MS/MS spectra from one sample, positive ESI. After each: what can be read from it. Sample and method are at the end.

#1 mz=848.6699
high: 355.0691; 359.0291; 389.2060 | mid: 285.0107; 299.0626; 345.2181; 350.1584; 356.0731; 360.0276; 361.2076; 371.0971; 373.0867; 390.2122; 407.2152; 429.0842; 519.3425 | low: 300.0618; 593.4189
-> No annotation. RT 9.4 min.

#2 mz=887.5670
high: 593.2741 [C35H37N4O5+]; 887.5665 [C55H75N4O6+ precursor] | mid: 533.2542 [C33H33N4O3+]; 534.2549; 592.2666 [C37H38NO6+]; 594.2770; 869.5551 [C55H73N4O5+] | low: 535.2614; 561.2463; 562.2440; 595.2792; 596.2833; 837.5165; 870.5585; 871.5693; 885.5500
-> C55H75N4O6+; most likely C55H74N4O6 as [M+H]+. No structure assigned. Class: Tetrapyrroles and derivatives. RT 10.1 min.

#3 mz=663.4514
high: 495.2639 [C30H40O4P+]; 551.3251 [C34H48O4P+] | mid: 439.2019 [C26H32O4P+]; 496.2675; 552.3301; 607.3900 [C38H56O4P+] | low: 147.1161; 307.1082; 363.1774; 383.1374; 384.1357; 440.2051; 441.2124; 497.2654; 553.3312; 608.3917; 609.3972; 663.4489 [C42H64O4P+ precursor]
-> [M+H]+ of Tris(2,4-di-tert-butylphenyl)phosphate (C42H63O4P); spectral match. CC(C)(C)c1ccc(OP(=O)(Oc2ccc(C(C)(C)C)cc2C(C)(C)C)Oc2ccc(C(C)(C)C)cc2C(C)(C)C)c(C(C)(C)C)c1. Class: Organic acids and derivatives / Organic phosphoric acids and derivatives. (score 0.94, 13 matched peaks). RT 10.3 min.

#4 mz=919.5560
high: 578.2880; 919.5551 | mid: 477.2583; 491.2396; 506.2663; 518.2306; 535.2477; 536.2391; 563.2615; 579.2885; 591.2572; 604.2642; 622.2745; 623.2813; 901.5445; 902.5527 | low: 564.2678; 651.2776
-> No annotation. RT 10.5 min.

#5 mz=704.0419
high: 644.0121 [C18H18ClF3NO19+] | mid: 602.0317 | low: 250.8156; 300.0667; 352.0328; 358.9940; 439.0056; 511.8998 [C10H4ClFNO20+]; 575.9468; 582.0085; 622.0298; 623.0333; 637.9642; 646.0125 [C17H18ClF3N2O19+•]; 657.9655; 686.9639; 702.1456
-> Level 4: C19H21ClF3N3O20 | [M+H]+. RT 14.0 min.

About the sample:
Organism: Atta texana
MS platform: maXis
Material: fungus garden
Extract: dichloromethane-methanol (2:1)
Method: C18 reversed phase LC, maXis Q-TOF, ESI positive
Setting: fungus garden layer B
Dataset: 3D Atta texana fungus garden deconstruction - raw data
